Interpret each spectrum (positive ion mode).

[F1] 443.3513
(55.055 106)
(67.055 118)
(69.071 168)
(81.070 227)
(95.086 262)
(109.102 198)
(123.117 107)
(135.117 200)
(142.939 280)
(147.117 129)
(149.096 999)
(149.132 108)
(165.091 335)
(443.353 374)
Composition C29H47O3+; not identified further. Class: Prenol lipids. Confidence 0.99. Elutes at 6.5 min.
Peak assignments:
- 55.055 C4H7+
- 67.055 C5H7+
- 69.071 C5H9+
- 81.070 C6H9+
- 95.086 C7H11+
- 109.102 C8H13+
- 123.117 C9H15+
- 135.117 C10H15+
- 147.117 C11H15+
- 149.096 C10H13O+
- 149.132 C11H17+
- 165.091 C10H13O2+
- 443.353 precursor

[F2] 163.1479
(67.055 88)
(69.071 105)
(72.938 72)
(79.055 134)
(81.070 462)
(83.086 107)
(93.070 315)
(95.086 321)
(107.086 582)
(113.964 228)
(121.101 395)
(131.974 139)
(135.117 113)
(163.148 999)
Composition C12H19+; not identified further. Confidence 0.99. Elutes at 6.7 min.
Peak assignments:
- 67.055 C5H7+
- 69.071 C5H9+
- 79.055 C6H7+
- 81.070 C6H9+
- 83.086 C6H11+
- 93.070 C7H9+
- 95.086 C7H11+
- 107.086 C8H11+
- 121.101 C9H13+
- 135.117 C10H15+
- 163.148 precursor

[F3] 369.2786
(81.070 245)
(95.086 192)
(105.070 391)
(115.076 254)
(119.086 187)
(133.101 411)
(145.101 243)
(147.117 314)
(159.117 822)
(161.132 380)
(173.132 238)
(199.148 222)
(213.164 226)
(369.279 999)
Composition C25H37O2+; not identified further. Confidence 1.00. Elutes at 6.2 min.
Peak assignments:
- 81.070 C6H9+
- 95.086 C7H11+
- 105.070 C8H9+
- 115.076 C6H11O2+
- 119.086 C9H11+
- 133.101 C10H13+
- 145.101 C11H13+
- 147.117 C11H15+
- 159.117 C12H15+
- 161.132 C12H17+
- 173.132 C13H17+
- 199.148 C15H19+
- 213.164 C16H21+
- 369.279 precursor

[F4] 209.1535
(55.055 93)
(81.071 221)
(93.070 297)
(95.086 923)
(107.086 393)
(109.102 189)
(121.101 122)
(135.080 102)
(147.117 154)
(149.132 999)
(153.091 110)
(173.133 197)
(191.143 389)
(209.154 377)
Composition C13H21O2+; not identified further. Confidence 1.00. Elutes at 6.7 min.
Peak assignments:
- 55.055 C4H7+
- 81.071 C6H9+
- 93.070 C7H9+
- 95.086 C7H11+
- 107.086 C8H11+
- 109.102 C8H13+
- 121.101 C9H13+
- 135.080 C9H11O+
- 147.117 C11H15+
- 149.132 C11H17+
- 153.091 C9H13O2+
- 173.133 C13H17+
- 191.143 C13H19O+
- 209.154 precursor

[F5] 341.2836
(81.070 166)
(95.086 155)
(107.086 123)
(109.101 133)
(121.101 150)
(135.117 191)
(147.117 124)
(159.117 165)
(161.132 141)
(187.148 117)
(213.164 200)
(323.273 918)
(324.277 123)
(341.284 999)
Composition C24H37O+; not identified further. Confidence 1.00. Elutes at 6.6 min.
Structure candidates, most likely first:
- CC(CCC=O)C1CCC2C3CCC4CC(O)CCC4(C)C3=CCC12C as [M+H-H2O]+ 0.04
- CC(=O)CCCC1CCC2C3CC=C4CC(O)CCC4(C)C3CCC12C as [M+H-H2O]+ 0.03
- Lithocholic acid, CC(CCC(=O)O)C1CCC2C3CCC4CC(O)CCC4(C)C3CCC12C as [M+H-2H2O]+ 0.03
- other 0.90
Peak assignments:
- 81.070 C6H9+
- 95.086 C7H11+
- 107.086 C8H11+
- 109.101 C8H13+
- 121.101 C9H13+
- 135.117 C10H15+
- 147.117 C11H15+
- 159.117 C12H15+
- 161.132 C12H17+
- 187.148 C14H19+
- 213.164 C16H21+
- 323.273 C24H35+
- 341.284 precursor

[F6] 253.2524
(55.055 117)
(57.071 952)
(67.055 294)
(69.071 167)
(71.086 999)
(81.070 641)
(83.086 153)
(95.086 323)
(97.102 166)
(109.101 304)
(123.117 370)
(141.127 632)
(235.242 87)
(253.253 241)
Composition C17H33O+; not identified further. Confidence 1.00. Elutes at 7.1 min.
Peak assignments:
- 55.055 C4H7+
- 57.071 C4H9+
- 67.055 C5H7+
- 69.071 C5H9+
- 71.086 C5H11+
- 81.070 C6H9+
- 83.086 C6H11+
- 95.086 C7H11+
- 97.102 C7H13+
- 109.101 C8H13+
- 123.117 C9H15+
- 141.127 C9H17O+
- 235.242 C17H31+
- 253.253 precursor

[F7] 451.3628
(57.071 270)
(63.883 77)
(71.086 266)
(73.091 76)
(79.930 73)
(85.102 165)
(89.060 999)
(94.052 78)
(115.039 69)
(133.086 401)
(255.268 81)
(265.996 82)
C24H51O7+; most likely C24H50O7 as [M+H]+. No structure assigned. Class: Organooxygen compounds. Confidence 0.96. Elutes at 7.1 min.
Structure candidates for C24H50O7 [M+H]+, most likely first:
- Hexaethylene glycol monododecyl ether, CCCCCCCCCCCCOCCOCCOCCOCCOCCOCCO 0.30
- other 0.70
Peak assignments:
- 57.071 C4H9+
- 71.086 C5H11+
- 85.102 C6H13+
- 115.039 C5H7O3+
- 255.268 C17H35O+

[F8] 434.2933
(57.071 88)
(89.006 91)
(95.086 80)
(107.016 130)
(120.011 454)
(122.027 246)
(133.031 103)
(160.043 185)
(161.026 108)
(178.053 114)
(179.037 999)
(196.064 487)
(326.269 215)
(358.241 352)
C22H44NO5S+; most likely C22H43NO5S as [M+H]+. No structure assigned. Confidence 0.98. Elutes at 6.7 min.
Structure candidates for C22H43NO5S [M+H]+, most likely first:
- CCCCCCCCCCCCCCCC(=O)NC(CSCC(O)CO)C(=O)O 0.50
- CCCCCCCCCCCCCCCC(=O)NC(CSC(CO)CO)C(=O)O 0.09
- other 0.41
Peak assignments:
- 57.071 C4H9+
- 89.006 C3H5OS+
- 95.086 C7H11+
- 107.016 C3H7O2S+
- 120.011 C3H6NO2S+
- 122.027 C3H8NO2S+
- 133.031 C5H9O2S+
- 160.043 C6H10NO2S+
- 161.026 C6H9O3S+
- 178.053 C6H12NO3S+
- 179.037 C6H11O4S+
- 196.064 C6H14NO4S+
- 326.269 C19H36NO3+
- 358.241 C19H36NO3S+

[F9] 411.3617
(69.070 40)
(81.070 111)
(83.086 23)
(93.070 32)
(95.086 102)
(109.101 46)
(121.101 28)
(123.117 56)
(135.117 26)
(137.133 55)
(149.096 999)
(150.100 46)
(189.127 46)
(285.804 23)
Composition C29H47O+; not identified further. Confidence 0.92. Elutes at 6.8 min.
Peak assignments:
- 81.070 C6H9+
- 95.086 C7H11+
- 109.101 C8H13+
- 123.117 C9H15+
- 137.133 C10H17+
- 149.096 C10H13O+
- 189.127 C13H17O+

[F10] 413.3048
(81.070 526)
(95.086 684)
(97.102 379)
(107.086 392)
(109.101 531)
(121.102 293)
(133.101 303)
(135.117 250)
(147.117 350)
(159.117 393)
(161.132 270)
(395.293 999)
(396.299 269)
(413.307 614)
Composition C27H41O3+; not identified further. Class: Steroids and steroid derivatives. Confidence 1.00. Elutes at 6.5 min.
Peak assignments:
- 81.070 C6H9+
- 95.086 C7H11+
- 97.102 C7H13+
- 107.086 C8H11+
- 109.101 C8H13+
- 121.102 C9H13+
- 133.101 C10H13+
- 135.117 C10H15+
- 147.117 C11H15+
- 159.117 C12H15+
- 161.132 C12H17+
- 395.293 C27H39O2+
- 413.307 precursor

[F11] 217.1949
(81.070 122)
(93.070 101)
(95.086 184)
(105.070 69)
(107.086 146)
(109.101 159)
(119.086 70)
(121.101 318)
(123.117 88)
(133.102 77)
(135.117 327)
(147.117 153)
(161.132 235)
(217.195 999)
Composition C16H25+; not identified further. Confidence 1.00. Elutes at 6.7 min.
Peak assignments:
- 81.070 C6H9+
- 93.070 C7H9+
- 95.086 C7H11+
- 105.070 C8H9+
- 107.086 C8H11+
- 109.101 C8H13+
- 119.086 C9H11+
- 121.101 C9H13+
- 123.117 C9H15+
- 133.102 C10H13+
- 135.117 C10H15+
- 147.117 C11H15+
- 161.132 C12H17+
- 217.195 precursor

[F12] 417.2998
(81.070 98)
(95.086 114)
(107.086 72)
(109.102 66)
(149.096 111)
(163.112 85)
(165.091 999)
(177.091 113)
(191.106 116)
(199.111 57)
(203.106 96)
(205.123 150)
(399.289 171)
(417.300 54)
Composition C26H41O4+; not identified further. Class: Prenol lipids. Confidence 1.00. Elutes at 7.0 min.
Peak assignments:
- 81.070 C6H9+
- 95.086 C7H11+
- 107.086 C8H11+
- 109.102 C8H13+
- 149.096 C10H13O+
- 163.112 C11H15O+
- 165.091 C10H13O2+
- 177.091 C11H13O2+
- 191.106 C12H15O2+
- 199.111 C14H15O+
- 203.106 C13H15O2+
- 205.123 C13H17O2+
- 399.289 C26H39O3+
- 417.300 precursor

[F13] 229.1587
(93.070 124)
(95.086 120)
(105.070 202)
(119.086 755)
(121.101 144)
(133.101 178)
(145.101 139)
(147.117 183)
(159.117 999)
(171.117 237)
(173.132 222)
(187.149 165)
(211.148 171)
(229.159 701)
Composition C16H21O+; not identified further. Confidence 0.99. Elutes at 6.8 min.
Peak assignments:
- 93.070 C7H9+
- 95.086 C7H11+
- 105.070 C8H9+
- 119.086 C9H11+
- 121.101 C9H13+
- 133.101 C10H13+
- 145.101 C11H13+
- 147.117 C11H15+
- 159.117 C12H15+
- 171.117 C13H15+
- 173.132 C13H17+
- 187.149 C14H19+
- 211.148 C16H19+
- 229.159 precursor

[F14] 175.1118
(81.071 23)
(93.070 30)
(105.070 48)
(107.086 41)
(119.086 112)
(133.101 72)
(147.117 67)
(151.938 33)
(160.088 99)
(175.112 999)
Composition C12H15O+; not identified further. Confidence 0.99. Elutes at 6.1 min.
Peak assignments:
- 81.071 C6H9+
- 93.070 C7H9+
- 105.070 C8H9+
- 107.086 C8H11+
- 119.086 C9H11+
- 133.101 C10H13+
- 147.117 C11H15+
- 160.088 C11H12O+•
- 175.112 precursor

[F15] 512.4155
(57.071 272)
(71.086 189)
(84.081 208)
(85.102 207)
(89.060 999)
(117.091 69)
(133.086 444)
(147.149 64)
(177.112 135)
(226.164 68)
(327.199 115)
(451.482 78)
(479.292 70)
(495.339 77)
Composition C26H58NO8+; not identified further. Class: Organooxygen compounds. Confidence 1.00. Elutes at 7.1 min.
Peak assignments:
- 57.071 C4H9+
- 71.086 C5H11+
- 85.102 C6H13+
- 89.060 C4H9O2+
- 117.091 C6H13O2+
- 133.086 C6H13O3+
- 177.112 C8H17O4+

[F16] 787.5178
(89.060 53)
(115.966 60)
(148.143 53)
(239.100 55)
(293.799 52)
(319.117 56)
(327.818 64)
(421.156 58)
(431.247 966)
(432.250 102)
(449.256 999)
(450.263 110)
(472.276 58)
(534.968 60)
No confident match or formula. Elutes at 6.9 min.

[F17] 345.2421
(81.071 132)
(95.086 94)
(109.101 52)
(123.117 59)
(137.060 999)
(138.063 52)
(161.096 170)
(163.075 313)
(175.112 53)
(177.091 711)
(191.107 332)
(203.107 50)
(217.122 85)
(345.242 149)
Composition C22H33O3+; not identified further. Confidence 1.00. Elutes at 6.5 min.
Peak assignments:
- 81.071 C6H9+
- 95.086 C7H11+
- 109.101 C8H13+
- 123.117 C9H15+
- 137.060 C8H9O2+
- 161.096 C11H13O+
- 163.075 C10H11O2+
- 175.112 C12H15O+
- 177.091 C11H13O2+
- 191.107 C12H15O2+
- 203.107 C13H15O2+
- 217.122 C14H17O2+
- 345.242 precursor

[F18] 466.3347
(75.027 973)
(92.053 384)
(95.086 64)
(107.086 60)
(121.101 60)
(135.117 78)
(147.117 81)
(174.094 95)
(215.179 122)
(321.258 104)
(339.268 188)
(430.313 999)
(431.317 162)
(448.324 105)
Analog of Met-HDCA (CSCCC(NC(=O)CCC(C)C1CCC2C3CC(O)C4CC(O)CCC4(C)C3CCC12C)C(=O)O); mass difference -58.0055, -C2H2O2. Ion C27H48NO3S+, neutral C27H47NO3S. The formula is firmer than the structure. Elutes at 6.0 min.
Peak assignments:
- 75.027 C3H7S+
- 92.053 C3H10NS+
- 95.086 C7H11+
- 107.086 C8H11+
- 121.101 C9H13+
- 135.117 C10H15+
- 147.117 C11H15+
- 174.094 C8H16NOS+
- 215.179 C16H23+
- 321.258 C24H33+
- 339.268 C24H35O+
- 430.313 C27H44NOS+
- 448.324 C27H46NO2S+

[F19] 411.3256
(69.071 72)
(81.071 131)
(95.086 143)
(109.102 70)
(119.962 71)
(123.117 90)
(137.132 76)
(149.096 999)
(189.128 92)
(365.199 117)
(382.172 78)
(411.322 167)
Composition C28H43O2+; not identified further. Confidence 0.98. Elutes at 6.9 min.
Structure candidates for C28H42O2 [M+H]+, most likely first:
- CC(C)=CCCC(C)=CCCC(C)=CCC1(C)CCc2c(C)c(O)c(C)c(C)c2O1 0.17
- beta-Tocotrienol, CC(C)=CCCC(C)=CCCC(C)=CCCC1(C)CCc2c(C)c(O)cc(C)c2O1 0.12
- gamma-Tocotrienol, CC(C)=CCCC(C)=CCCC(C)=CCCC1(C)CCc2cc(O)c(C)c(C)c2O1 0.08
- CC(C)=CCCC(C)=CCCC(C)=CCCC1CCc2c(C)c(O)c(C)c(C)c2O1 0.06
- other 0.57
Peak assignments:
- 69.071 C5H9+
- 81.071 C6H9+
- 95.086 C7H11+
- 109.102 C8H13+
- 123.117 C9H15+
- 137.132 C10H17+
- 149.096 C10H13O+
- 189.128 C13H17O+
- 411.322 precursor

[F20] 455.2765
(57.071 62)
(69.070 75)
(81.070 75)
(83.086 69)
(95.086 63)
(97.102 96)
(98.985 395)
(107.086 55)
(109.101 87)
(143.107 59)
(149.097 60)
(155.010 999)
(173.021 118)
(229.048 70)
C21H44O8P+; most likely C21H43O8P as [M+H]+. No structure assigned. Confidence 0.95. Elutes at 6.2 min.
Peak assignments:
- 57.071 C4H9+
- 69.070 C5H9+
- 81.070 C6H9+
- 83.086 C6H11+
- 95.086 C7H11+
- 97.102 C7H13+
- 98.985 H4O4P+
- 107.086 C8H11+
- 109.101 C8H13+
- 143.107 C8H15O2+
- 149.097 C10H13O+
- 155.010 C3H8O5P+
- 173.021 C3H10O6P+
- 229.048 C6H14O7P+

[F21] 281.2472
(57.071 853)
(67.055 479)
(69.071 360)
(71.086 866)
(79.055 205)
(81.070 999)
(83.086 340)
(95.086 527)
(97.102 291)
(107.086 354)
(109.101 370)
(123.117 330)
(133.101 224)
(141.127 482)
Composition C18H33O2+; not identified further. Class: Fatty Acyls. Confidence 1.00. Elutes at 7.1 min.
Peak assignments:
- 57.071 C4H9+
- 67.055 C5H7+
- 69.071 C5H9+
- 71.086 C5H11+
- 79.055 C6H7+
- 81.070 C6H9+
- 83.086 C6H11+
- 95.086 C7H11+
- 97.102 C7H13+
- 107.086 C8H11+
- 109.101 C8H13+
- 123.117 C9H15+
- 133.101 C10H13+
- 141.127 C9H17O+

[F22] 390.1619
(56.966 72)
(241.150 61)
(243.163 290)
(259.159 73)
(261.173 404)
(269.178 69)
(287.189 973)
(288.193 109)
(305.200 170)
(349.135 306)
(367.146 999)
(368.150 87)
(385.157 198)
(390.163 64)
Unknown. Elutes at 6.1 min.

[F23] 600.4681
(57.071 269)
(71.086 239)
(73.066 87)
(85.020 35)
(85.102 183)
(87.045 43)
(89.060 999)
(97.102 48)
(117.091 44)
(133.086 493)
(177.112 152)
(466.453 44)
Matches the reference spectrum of Polidocanol. Formula C30H62O10, ion [M+NH4]+, structure O(CCOCCOCCCCCCCCCCCC)CCOCCOCCOCCOCCOCCOCCO. Chain isomers are possible. Elutes at 6.6 min.
Peak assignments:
- 57.071 C4H9+
- 71.086 C5H11+
- 73.066 C4H9O+
- 85.102 C6H13+
- 89.060 C4H9O2+
- 117.091 C6H13O2+
- 133.086 C6H13O3+
- 177.112 C8H17O4+

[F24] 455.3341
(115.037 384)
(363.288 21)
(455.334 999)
C24H48NaO6+; most likely C24H48O6 as [M+Na]+. No structure assigned. Class: Fatty Acyls. Confidence 1.00. Elutes at 7.0 min.
Peak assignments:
- 115.037 C3H8NaO3+
- 363.288 C21H40NaO3+
- 455.334 precursor

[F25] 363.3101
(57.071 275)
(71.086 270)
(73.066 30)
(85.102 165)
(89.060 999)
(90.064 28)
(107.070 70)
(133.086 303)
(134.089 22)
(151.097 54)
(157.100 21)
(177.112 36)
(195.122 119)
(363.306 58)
C20H42O5, [M+H]+: 3,6,9,12-Tetraoxatetracosan-1-ol or an isomer (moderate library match). CCCCCCCCCCCCOCCOCCOCCOCCO Chain, branch and double-bond positions are not determined. Elutes at 6.6 min.
Peak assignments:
- 57.071 C4H9+
- 71.086 C5H11+
- 73.066 C4H9O+
- 85.102 C6H13+
- 107.070 C4H11O3+
- 151.097 C6H15O4+
- 195.122 C8H19O5+

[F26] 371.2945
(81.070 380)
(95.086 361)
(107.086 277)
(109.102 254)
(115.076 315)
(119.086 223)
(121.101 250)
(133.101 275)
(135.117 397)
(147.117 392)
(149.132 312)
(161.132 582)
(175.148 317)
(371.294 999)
Composition C25H39O2+; not identified further. Class: Steroids and steroid derivatives. Confidence 1.00. Elutes at 6.0 min.
Peak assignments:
- 81.070 C6H9+
- 95.086 C7H11+
- 107.086 C8H11+
- 109.102 C8H13+
- 115.076 C6H11O2+
- 119.086 C9H11+
- 121.101 C9H13+
- 133.101 C10H13+
- 135.117 C10H15+
- 147.117 C11H15+
- 149.132 C11H17+
- 161.132 C12H17+
- 175.148 C13H19+
- 371.294 precursor

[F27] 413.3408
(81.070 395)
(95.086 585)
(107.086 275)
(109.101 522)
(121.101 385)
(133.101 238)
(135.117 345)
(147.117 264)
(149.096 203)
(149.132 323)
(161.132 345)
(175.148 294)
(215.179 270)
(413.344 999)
Composition C28H45O2+; not identified further. Confidence 1.00. Elutes at 6.2 min.
Peak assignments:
- 81.070 C6H9+
- 95.086 C7H11+
- 107.086 C8H11+
- 109.101 C8H13+
- 121.101 C9H13+
- 133.101 C10H13+
- 135.117 C10H15+
- 147.117 C11H15+
- 149.096 C10H13O+
- 149.132 C11H17+
- 161.132 C12H17+
- 175.148 C13H19+
- 215.179 C16H23+
- 413.344 precursor

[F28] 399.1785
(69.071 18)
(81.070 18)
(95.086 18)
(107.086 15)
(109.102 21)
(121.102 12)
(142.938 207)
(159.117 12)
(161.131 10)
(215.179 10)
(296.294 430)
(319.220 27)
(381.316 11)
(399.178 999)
Unknown. Elutes at 6.3 min.

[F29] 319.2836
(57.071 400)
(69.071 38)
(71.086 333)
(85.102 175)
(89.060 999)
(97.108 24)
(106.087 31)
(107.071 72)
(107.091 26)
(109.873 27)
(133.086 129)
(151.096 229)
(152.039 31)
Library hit: Triethylene Glycol Monododecyl Ether; C18H38O4; [M+H]+; O(CCOCCO)CCOCCCCCCCCCCCC. The spectrum does not place double bonds or branches. Elutes at 6.4 min.
Peak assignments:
- 57.071 C4H9+
- 71.086 C5H11+
- 85.102 C6H13+
- 107.071 C4H11O3+
- 151.096 C6H15O4+

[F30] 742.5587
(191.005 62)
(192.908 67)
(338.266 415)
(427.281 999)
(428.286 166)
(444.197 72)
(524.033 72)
Unknown. Elutes at 6.4 min.

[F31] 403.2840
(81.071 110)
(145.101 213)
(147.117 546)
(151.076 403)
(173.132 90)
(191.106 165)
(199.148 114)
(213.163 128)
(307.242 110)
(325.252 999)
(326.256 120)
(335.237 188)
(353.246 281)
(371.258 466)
C25H39O4+; most likely C25H38O4 as [M+H]+. No structure assigned. Confidence 0.95. Elutes at 6.5 min.
Structure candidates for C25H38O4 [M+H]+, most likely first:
- COC(=O)CCC(C)C1CCC2C3CCC4CC(=O)CCC4(C)C3CC(=O)C12C 0.27
- COC(=O)CCC(C)C1CCC2C3CCC4CC5CCC4(C)C3(O5)C(=O)CC12C 0.05
- COC(=O)CCC(C)C1CCC2C3C(=O)CC4CCCCC4(C)C3C(=O)CC12C 0.03
- other 0.65
Peak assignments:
- 81.071 C6H9+
- 145.101 C11H13+
- 147.117 C11H15+
- 151.076 C9H11O2+
- 173.132 C13H17+
- 191.106 C12H15O2+
- 199.148 C15H19+
- 213.163 C16H21+
- 307.242 C23H31+
- 325.252 C23H33O+
- 335.237 C24H31O+
- 371.258 C24H35O3+

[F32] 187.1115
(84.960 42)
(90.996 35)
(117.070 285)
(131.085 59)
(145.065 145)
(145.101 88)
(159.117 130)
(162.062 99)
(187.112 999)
Composition C13H15O+; not identified further. Confidence 1.00. Elutes at 6.0 min.
Peak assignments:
- 117.070 C9H9+
- 131.085 C10H11+
- 145.065 C10H9O+
- 145.101 C11H13+
- 159.117 C12H15+
- 187.112 precursor

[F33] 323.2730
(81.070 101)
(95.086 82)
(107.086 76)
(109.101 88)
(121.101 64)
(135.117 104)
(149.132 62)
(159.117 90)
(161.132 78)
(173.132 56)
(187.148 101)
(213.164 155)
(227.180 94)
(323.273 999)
Composition C24H35+; not identified further. Confidence 0.94. Elutes at 6.6 min.
Peak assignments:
- 81.070 C6H9+
- 95.086 C7H11+
- 107.086 C8H11+
- 109.101 C8H13+
- 121.101 C9H13+
- 135.117 C10H15+
- 149.132 C11H17+
- 159.117 C12H15+
- 161.132 C12H17+
- 173.132 C13H17+
- 187.148 C14H19+
- 213.164 C16H21+
- 227.180 C17H23+
- 323.273 precursor

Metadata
Source: Rattus norvegicus
Instrument: Q Exactive
Strain: Sprague Dawley
Sleep: ad libitum
Time: time point 3
Extract: methanol-water methanol-water (1:1)
Material: feces
Method: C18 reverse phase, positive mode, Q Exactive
Latitude and longitude as deposited: 42.06 N, 87.67 W
Treatment: prebiotic diet (GOS and polydextrose)
Data set: ONR Primary - Stool and Plasma
Tags: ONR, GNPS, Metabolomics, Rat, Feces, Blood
